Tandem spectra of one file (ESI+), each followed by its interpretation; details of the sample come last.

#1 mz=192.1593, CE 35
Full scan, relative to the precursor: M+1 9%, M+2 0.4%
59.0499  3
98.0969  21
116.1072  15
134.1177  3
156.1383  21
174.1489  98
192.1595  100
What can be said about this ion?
[M+H]+ of Triisopropanolamine (C9H21NO3); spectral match. CC(O)CN(CC(C)O)CC(C)O. RT = 3.1 min.
Peak assignments: m/z 192.1595 precursor; m/z 174.1489 C9H20NO2+ (loss of H2O); m/z 156.1383 C9H18NO+ (loss of 2 H2O); m/z 116.1072 C6H14NO+ (loss of C3H8O2); m/z 98.0969 C6H12N+ (loss of C3H10O3); m/z 59.0499 C3H7O+

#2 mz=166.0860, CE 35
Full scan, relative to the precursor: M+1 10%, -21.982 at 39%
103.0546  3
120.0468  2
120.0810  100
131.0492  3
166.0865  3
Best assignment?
[M+H]+, C9H11NO2, NC(Cc1ccccc1)C(=O)O, Phenylalanine [level 2]. Belongs to Organic acids and derivatives > Carboxylic acids and derivatives. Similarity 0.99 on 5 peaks. RT = 4.4 min.
Peak assignments: m/z 166.0865 precursor; m/z 131.0492 C9H7O+ (loss of H2O + NH3); m/z 120.0810 C8H10N+ (loss of CH2O2); m/z 103.0546 C8H7+ (loss of CH5NO2)

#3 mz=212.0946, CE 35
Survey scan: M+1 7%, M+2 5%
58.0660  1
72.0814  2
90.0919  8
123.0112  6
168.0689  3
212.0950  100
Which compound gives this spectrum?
The ion is C7H18NO4S+. Class: Organic sulfonic acids and derivatives. RT = 4.1 min.
Peak assignments: m/z 212.0950 precursor; m/z 168.0689 C5H14NO3S+ (loss of C2H4O); m/z 123.0112 C3H7O3S+ (loss of C4H11NO); m/z 90.0919 C4H12NO+; m/z 72.0814 C4H10N+; m/z 58.0660 C3H8N+

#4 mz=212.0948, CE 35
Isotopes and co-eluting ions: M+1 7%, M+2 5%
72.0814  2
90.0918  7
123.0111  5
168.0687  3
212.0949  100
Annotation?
The ion is C7H18NO4S+. Class: Organic sulfonic acids and derivatives. RT = 3.5 min.
Peak assignments: m/z 212.0949 precursor; m/z 168.0687 C5H14NO3S+ (loss of C2H4O); m/z 123.0111 C3H7O3S+ (loss of C4H11NO); m/z 90.0918 C4H12NO+; m/z 72.0814 C4H10N+
Candidates for C7H17NO4S [M+H]+, with the chance of each: C[N+](C)(CCO)CCCS(=O)(=O)[O-], p=30%; something else, p=70%

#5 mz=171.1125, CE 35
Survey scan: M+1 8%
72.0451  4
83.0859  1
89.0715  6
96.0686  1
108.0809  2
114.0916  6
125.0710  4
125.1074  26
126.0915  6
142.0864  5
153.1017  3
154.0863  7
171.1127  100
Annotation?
The ion is C8H15N2O2+. RT = 3.9 min.
Peak assignments: m/z 171.1127 precursor; m/z 154.0863 C8H12NO2+ (loss of NH3); m/z 153.1017 C8H13N2O+ (loss of H2O); m/z 142.0864 C7H12NO2+ (loss of CH3N); m/z 126.0915 C7H12NO+ (loss of CH3NO); m/z 125.1074 C7H13N2+ (loss of CH2O2); m/z 125.0710 C6H9N2O+ (loss of C2H6O); m/z 114.0916 C6H12NO+ (loss of C2H3NO); m/z 108.0809 C7H10N+ (loss of CH5NO2); m/z 89.0715 C3H9N2O+ (loss of C5H6O); m/z 83.0859 C6H11+ (loss of C2H4N2O2); m/z 72.0451 C3H6NO+ (loss of C5H9NO)
Candidates for C8H14N2O2 [M+H]+, with the chance of each: 1,5-diazecane-2,6-dione, O=C1CCCCNC(=O)CCN1, p=10%; something else, p=90%

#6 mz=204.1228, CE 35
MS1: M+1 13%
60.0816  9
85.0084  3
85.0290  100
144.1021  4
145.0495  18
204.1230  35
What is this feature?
The ion is C9H18NO4+. Class: Carboxylic acids and derivatives. RT = 4.6 min.
Peak assignments: m/z 204.1230 precursor; m/z 145.0495 C6H9O4+ (loss of C3H9N); m/z 85.0290 C4H5O2+; m/z 60.0816 C3H10N+

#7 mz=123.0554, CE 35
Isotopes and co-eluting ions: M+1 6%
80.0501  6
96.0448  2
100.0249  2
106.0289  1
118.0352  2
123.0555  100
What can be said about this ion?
[M+H]+ of C6H6N2O: Nicotinamide, NC(=O)c1cccnc1. Class: Pyridines and derivatives. RT = 3.2 min.
Peak assignments: m/z 123.0555 precursor; m/z 106.0289 C6H4NO+ (loss of NH3); m/z 96.0448 C5H6NO+ (loss of HCN); m/z 80.0501 C5H6N+ (loss of HNCO)
Candidates for C6H6N2O [M+H]+, with the chance of each: Nicotinamide, NC(=O)c1cccnc1, p=90%; Isonicotinamide, NC(=O)c1ccncc1, p=4%; something else, p=6%

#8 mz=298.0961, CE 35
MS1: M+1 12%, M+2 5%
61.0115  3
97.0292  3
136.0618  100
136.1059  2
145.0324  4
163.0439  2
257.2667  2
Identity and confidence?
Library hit: 5'-methylthioadenosine; C11H15N5O3S; [M+H]+; CSCC1OC(n2cnc3c(N)ncnc32)C(O)C1O. Class: 5-deoxyribonucleosides. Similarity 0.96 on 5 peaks. RT = 3.4 min.
Peak assignments: m/z 145.0324 C6H9O2S+; m/z 136.0618 C5H6N5+ protonated adenine; m/z 97.0292 C5H5O2+; m/z 61.0115 C2H5S+

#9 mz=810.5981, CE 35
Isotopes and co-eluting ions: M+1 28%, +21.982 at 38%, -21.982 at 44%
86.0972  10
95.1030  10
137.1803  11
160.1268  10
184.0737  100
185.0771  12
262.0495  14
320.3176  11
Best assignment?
Level 3: PC 38:4 | C46H84NO8P | [M+H]+. RT = 3.3 min.
Peak assignments: m/z 184.0737 C5H15NO4P+; m/z 86.0972 C5H12N+

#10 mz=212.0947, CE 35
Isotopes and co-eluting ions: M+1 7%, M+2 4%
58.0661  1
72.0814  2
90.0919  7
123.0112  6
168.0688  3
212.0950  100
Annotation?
The ion is C7H18NO4S+. Class: Organic sulfonic acids and derivatives. RT = 4.5 min.
Peak assignments: m/z 212.0950 precursor; m/z 168.0688 C5H14NO3S+ (loss of C2H4O); m/z 123.0112 C3H7O3S+ (loss of C4H11NO); m/z 90.0919 C4H12NO+; m/z 72.0814 C4H10N+; m/z 58.0661 C3H8N+

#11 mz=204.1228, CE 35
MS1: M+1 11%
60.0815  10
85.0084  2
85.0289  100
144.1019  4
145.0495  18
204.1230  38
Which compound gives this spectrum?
The ion is C9H18NO4+. Class: Carboxylic acids and derivatives. RT = 4.3 min.
Peak assignments: m/z 204.1230 precursor; m/z 145.0495 C6H9O4+ (loss of C3H9N); m/z 144.1019 C7H14NO2+ (loss of C2H4O2); m/z 85.0289 C4H5O2+; m/z 60.0815 C3H10N+

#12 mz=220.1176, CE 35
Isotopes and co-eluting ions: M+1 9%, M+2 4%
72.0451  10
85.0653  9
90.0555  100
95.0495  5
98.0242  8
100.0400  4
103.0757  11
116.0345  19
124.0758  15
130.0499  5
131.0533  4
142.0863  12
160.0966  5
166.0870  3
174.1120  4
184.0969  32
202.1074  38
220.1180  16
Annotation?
pantothenic acid, C9H17NO5, [M+H]+, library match (level 2). SMILES CC(C)(CO)C(O)C(=O)NCCC(=O)O. (Organooxygen compounds). RT = 4.4 min.
Peak assignments: m/z 220.1180 precursor; m/z 202.1074 C9H16NO4+ (loss of H2O); m/z 184.0969 C9H14NO3+ (loss of 2 H2O); m/z 174.1120 C8H16NO3+ (loss of CH2O2); m/z 166.0870 C9H12NO2+ (loss of 3 H2O); m/z 160.0966 C7H14NO3+ (loss of C2H4O2); m/z 142.0863 C7H12NO2+ (loss of C2H6O3); m/z 124.0758 C7H10NO+ (loss of C2H8O4); m/z 116.0345 C4H6NO3+; m/z 103.0757 C5H11O2+; m/z 100.0400 C4H6NO2+; m/z 98.0242 C4H4NO2+; m/z 95.0495 C6H7O+; m/z 90.0555 C3H8NO2+; m/z 85.0653 C5H9O+; m/z 72.0451 C3H6NO+

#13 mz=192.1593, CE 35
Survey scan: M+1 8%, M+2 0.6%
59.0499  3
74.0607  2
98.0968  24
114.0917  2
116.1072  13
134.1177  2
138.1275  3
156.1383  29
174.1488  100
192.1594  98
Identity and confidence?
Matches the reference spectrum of Triisopropanolamine. Formula C9H21NO3, ion [M+H]+, structure CC(O)CN(CC(C)O)CC(C)O. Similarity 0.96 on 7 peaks. RT = 3.5 min.
Peak assignments: m/z 192.1594 precursor; m/z 174.1488 C9H20NO2+ (loss of H2O); m/z 156.1383 C9H18NO+ (loss of 2 H2O); m/z 138.1275 C9H16N+ (loss of 3 H2O); m/z 116.1072 C6H14NO+ (loss of C3H8O2); m/z 114.0917 C6H12NO+ (loss of C3H10O2); m/z 98.0968 C6H12N+ (loss of C3H10O3); m/z 59.0499 C3H7O+

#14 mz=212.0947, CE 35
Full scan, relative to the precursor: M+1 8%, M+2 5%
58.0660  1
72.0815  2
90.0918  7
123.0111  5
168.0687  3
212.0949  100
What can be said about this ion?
The ion is C7H18NO4S+. Class: Organic sulfonic acids and derivatives. RT = 3.0 min.
Peak assignments: m/z 212.0949 precursor; m/z 168.0687 C5H14NO3S+ (loss of C2H4O); m/z 123.0111 C3H7O3S+ (loss of C4H11NO); m/z 90.0918 C4H12NO+; m/z 72.0815 C4H10N+; m/z 58.0660 C3H8N+

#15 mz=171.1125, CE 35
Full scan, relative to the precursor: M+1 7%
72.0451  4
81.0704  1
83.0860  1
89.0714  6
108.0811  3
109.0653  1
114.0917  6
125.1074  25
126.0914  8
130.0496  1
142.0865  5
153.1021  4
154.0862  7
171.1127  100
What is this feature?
The ion is C8H15N2O2+. RT = 4.7 min.
Peak assignments: m/z 171.1127 precursor; m/z 154.0862 C8H12NO2+ (loss of NH3); m/z 153.1021 C8H13N2O+ (loss of H2O); m/z 142.0865 C7H12NO2+ (loss of CH3N); m/z 126.0914 C7H12NO+ (loss of CH3NO); m/z 125.1074 C7H13N2+ (loss of CH2O2); m/z 114.0917 C6H12NO+ (loss of C2H3NO); m/z 108.0811 C7H10N+ (loss of CH5NO2); m/z 89.0714 C3H9N2O+ (loss of C5H6O); m/z 83.0860 C6H11+ (loss of C2H4N2O2); m/z 72.0451 C3H6NO+ (loss of C5H9NO)
Candidates for C8H14N2O2 [M+H]+, with the chance of each: 1,5-diazecane-2,6-dione, O=C1CCCCNC(=O)CCN1, p=10%; something else, p=90%

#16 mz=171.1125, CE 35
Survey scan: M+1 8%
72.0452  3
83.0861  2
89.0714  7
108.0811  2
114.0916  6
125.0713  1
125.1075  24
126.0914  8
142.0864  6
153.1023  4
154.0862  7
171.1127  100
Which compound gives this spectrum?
The ion is C8H15N2O2+. RT = 4.3 min.
Peak assignments: m/z 171.1127 precursor; m/z 154.0862 C8H12NO2+ (loss of NH3); m/z 153.1023 C8H13N2O+ (loss of H2O); m/z 142.0864 C7H12NO2+ (loss of CH3N); m/z 126.0914 C7H12NO+ (loss of CH3NO); m/z 125.1075 C7H13N2+ (loss of CH2O2); m/z 114.0916 C6H12NO+ (loss of C2H3NO); m/z 108.0811 C7H10N+ (loss of CH5NO2); m/z 89.0714 C3H9N2O+ (loss of C5H6O); m/z 83.0861 C6H11+ (loss of C2H4N2O2); m/z 72.0452 C3H6NO+ (loss of C5H9NO)
Candidates for C8H14N2O2 [M+H]+, with the chance of each: 1,5-diazecane-2,6-dione, O=C1CCCCNC(=O)CCN1, p=10%; something else, p=90%

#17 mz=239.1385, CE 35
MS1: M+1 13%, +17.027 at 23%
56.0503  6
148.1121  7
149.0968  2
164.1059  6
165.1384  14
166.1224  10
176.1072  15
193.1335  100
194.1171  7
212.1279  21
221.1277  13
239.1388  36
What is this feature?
The ion is C12H19N2O3+. Class: Carboxylic acids and derivatives. RT = 4.0 min.
Peak assignments: m/z 239.1388 precursor; m/z 221.1277 C12H17N2O2+ (loss of H2O); m/z 212.1279 C11H18NO3+ (loss of HCN); m/z 194.1171 C11H16NO2+ (loss of CH3NO); m/z 193.1335 C11H17N2O+ (loss of CH2O2); m/z 176.1072 C11H14NO+ (loss of CH5NO2); m/z 166.1224 C10H16NO+ (loss of C2H3NO2); m/z 165.1384 C10H17N2+ (loss of C2H2O3); m/z 148.1121 C10H14N+ (loss of C2H5NO3); m/z 56.0503 C3H6N+
Candidates for C12H18N2O3 [M+H]+, with the chance of each: O=C(O)C1C2CNCC(C2)C2CCCC(=O)N21, p=4%; 2-amino-6-(2-formyl-5-methylpyrrol-1-yl)hexanoic acid, Cc1ccc(C=O)n1CCCCC(N)C(=O)O (in silico), p=4%; O=C(O)C1CC2(CN1)CC1(CCCC1)NC2=O, p=3%; something else, p=89%

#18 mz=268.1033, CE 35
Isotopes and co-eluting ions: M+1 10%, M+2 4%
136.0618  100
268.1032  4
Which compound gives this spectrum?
The ion is C10H14N5O4+. RT = 4.0 min.
Peak assignments: m/z 268.1032 precursor; m/z 136.0618 C5H6N5+
Candidates for C10H13N5O4 [M+H]+, with the chance of each: Adenosine, Nc1ncnc2c1ncn2C1OC(CO)C(O)C1O, p=27%; 2-(hydroxymethyl)-5-(2-imino-1H-purin-9-yl)oxolane-3,4-diol, N=c1nc2c(c[nH]1)ncn2C1OC(CO)C(O)C1O, p=4%; 2-(6-aminopurin-9-yl)-5-methoxyoxolane-3,4-diol, COC1OC(n2cnc3c(N)ncnc32)C(O)C1O, p=4%; something else, p=65%

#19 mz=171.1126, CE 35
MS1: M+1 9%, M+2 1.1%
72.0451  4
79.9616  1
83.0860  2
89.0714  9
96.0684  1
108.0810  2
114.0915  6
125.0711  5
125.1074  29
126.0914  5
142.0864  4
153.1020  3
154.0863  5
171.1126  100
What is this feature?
The ion is C8H15N2O2+. RT = 3.5 min.
Peak assignments: m/z 171.1126 precursor; m/z 154.0863 C8H12NO2+ (loss of NH3); m/z 153.1020 C8H13N2O+ (loss of H2O); m/z 142.0864 C7H12NO2+ (loss of CH3N); m/z 126.0914 C7H12NO+ (loss of CH3NO); m/z 125.1074 C7H13N2+ (loss of CH2O2); m/z 125.0711 C6H9N2O+ (loss of C2H6O); m/z 114.0915 C6H12NO+ (loss of C2H3NO); m/z 108.0810 C7H10N+ (loss of CH5NO2); m/z 89.0714 C3H9N2O+ (loss of C5H6O); m/z 83.0860 C6H11+ (loss of C2H4N2O2); m/z 72.0451 C3H6NO+ (loss of C5H9NO)
Candidates for C8H14N2O2 [M+H]+, with the chance of each: 1,5-diazecane-2,6-dione, O=C1CCCCNC(=O)CCN1, p=10%; something else, p=90%

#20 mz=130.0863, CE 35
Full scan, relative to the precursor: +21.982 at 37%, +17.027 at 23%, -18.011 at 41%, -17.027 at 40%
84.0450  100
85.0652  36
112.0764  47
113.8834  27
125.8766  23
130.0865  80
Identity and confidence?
The ion is C6H12NO2+. RT = 3.0 min.
Peak assignments: m/z 130.0865 precursor; m/z 112.0764 C6H10NO+ (loss of H2O); m/z 85.0652 C5H9O+ (loss of CH3NO); m/z 84.0450 C4H6NO+ (loss of C2H6O)
Candidates for C6H11NO2 [M+H]+, with the chance of each: 5-(2-hydroxyethyl)pyrrolidin-2-one, O=C1CCC(CCO)N1, p=6%; 5-propan-2-yl-4H-1,2-oxazol-5-ol, CC(C)C1(O)CC=NO1, p=5%; something else, p=89%

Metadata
Organism or sample type: Mus musculus
Acquired on: Thermo Q Exactive Orbitrap
Preparation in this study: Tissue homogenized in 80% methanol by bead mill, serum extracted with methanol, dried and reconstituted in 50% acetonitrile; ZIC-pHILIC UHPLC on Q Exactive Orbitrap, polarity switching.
Time: embryonic day 18
Health: diabetic pregnancy (hyperglycemic)
Genotype: Akita diabetic dam
Treatment: 13C-glucose infusion of dam for 3 hours
Material: fetal brain
Study: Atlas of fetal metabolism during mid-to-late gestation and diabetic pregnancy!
